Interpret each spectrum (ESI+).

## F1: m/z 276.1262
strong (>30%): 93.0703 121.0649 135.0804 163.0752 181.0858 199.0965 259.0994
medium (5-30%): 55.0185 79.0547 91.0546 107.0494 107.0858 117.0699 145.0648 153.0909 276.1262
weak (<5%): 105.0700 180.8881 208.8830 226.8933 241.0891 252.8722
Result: Likely formula C12H18O4S ([M+NH4]+, ion C12H22NO4S+). RT 176 s.
Assigned peaks: 276.1262 C12H22NO4S+ (precursor) | 241.0891 C12H17O3S+ | 199.0965 C10H15O4+ | 181.0858 C10H13O3+ | 163.0752 C10H11O2+ | 153.0909 C9H13O2+ | 145.0648 C10H9O+ | 135.0804 C9H11O+ | 121.0649 C8H9O+ | 117.0699 C9H9+ | 107.0858 C8H11+ | 107.0494 C7H7O+ | 93.0703 C7H9+ | 91.0546 C7H7+ | 79.0547 C6H7+ | 55.0185 C3H3O+

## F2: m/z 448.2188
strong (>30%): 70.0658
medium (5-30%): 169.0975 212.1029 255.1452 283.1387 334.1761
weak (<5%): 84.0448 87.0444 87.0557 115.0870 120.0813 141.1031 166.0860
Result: Likely formula C21H29N5O6 ([M+H]+, ion C21H30N5O6+). Class: Polypeptides. RT 177 s.
Assigned peaks: 334.1761 C17H24N3O4+ | 255.1452 C11H19N4O3+ | 212.1029 C9H14N3O3+ | 169.0975 C8H13N2O2+ | 70.0658 C4H8N+
Structure candidates for C21H29N5O6 [M+H]+, most likely first: 0.18 CC(NC(=O)C1CCCN1C(=O)CNC(=O)CN)C(=O)NC(Cc1ccccc1)C(=O)O (in silico) | 0.82 other

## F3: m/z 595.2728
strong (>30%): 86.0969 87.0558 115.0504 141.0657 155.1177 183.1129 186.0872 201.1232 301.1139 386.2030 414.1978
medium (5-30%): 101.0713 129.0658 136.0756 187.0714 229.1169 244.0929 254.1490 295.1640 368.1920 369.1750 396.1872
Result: Likely formula C26H38N6O10 ([M+H]+, ion C26H39N6O10+). Class: Polypeptides. RT 174 s.
Assigned peaks: 368.1920 C15H30NO9+ | 244.0929 C9H14N3O5+ | 229.1169 C8H15N5O3+• | 201.1232 C9H17N2O3+ | 187.0714 C7H11N2O4+ | 186.0872 C7H12N3O3+ | 183.1129 C9H15N2O2+ | 155.1177 C8H15N2O+ | 141.0657 C6H9N2O2+ | 136.0756 C8H10NO+ | 129.0658 C5H9N2O2+ | 115.0504 C4H7N2O2+ | 101.0713 C4H9N2O+ | 87.0558 C3H7N2O+ | 86.0969 C5H12N+

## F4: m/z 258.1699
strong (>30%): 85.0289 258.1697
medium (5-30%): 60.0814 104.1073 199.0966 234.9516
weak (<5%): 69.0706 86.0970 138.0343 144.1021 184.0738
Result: Lipid: CAR 6:1 (C13H23NO4, [M+H]+). The chain is known only by its carbons and double bonds. RT 175 s.
Assigned peaks: 258.1697 C13H24NO4+ (precursor) | 199.0966 C10H15O4+ | 104.1073 C5H14NO+ | 85.0289 C4H5O2+ | 60.0814 C3H10N+

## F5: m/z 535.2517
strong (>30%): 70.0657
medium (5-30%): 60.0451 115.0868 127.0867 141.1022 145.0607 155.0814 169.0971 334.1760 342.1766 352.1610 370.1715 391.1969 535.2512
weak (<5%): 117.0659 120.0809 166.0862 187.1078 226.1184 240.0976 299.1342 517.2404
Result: Likely formula C24H34N6O8 ([M+H]+, ion C24H35N6O8+). Class: Polypeptides. RT 174 s.
Assigned peaks: 535.2512 C24H35N6O8+ (precursor) | 226.1184 C10H16N3O3+ | 169.0971 C8H13N2O2+ | 155.0814 C7H11N2O2+ | 145.0607 C5H9N2O3+ | 141.1022 C7H13N2O+ | 127.0867 C6H11N2O+ | 115.0868 C5H11N2O+ | 70.0657 C4H8N+ | 60.0451 C2H6NO+
Structure candidates for C24H34N6O8 [M+H]+, most likely first: 0.15 CC(NC(=O)C1CCCN1C(=O)CNC(=O)CNC(=O)C(N)CO)C(=O)NC(Cc1ccccc1)C(=O)O (in silico) | 0.85 other

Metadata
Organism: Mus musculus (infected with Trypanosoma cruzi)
Mass spectrometer: Q Exactive
Study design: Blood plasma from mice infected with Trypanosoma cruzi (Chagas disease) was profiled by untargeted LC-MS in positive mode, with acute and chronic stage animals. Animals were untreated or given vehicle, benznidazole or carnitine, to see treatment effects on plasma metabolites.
Extract: methanol (100%)
Health: acute Chagas disease
Treatment: benznidazole
Material: blood plasma
Latitude and longitude as deposited: 35.19 N, 97.44 W
Method: polar C18, positive mode, Q Exactive
Data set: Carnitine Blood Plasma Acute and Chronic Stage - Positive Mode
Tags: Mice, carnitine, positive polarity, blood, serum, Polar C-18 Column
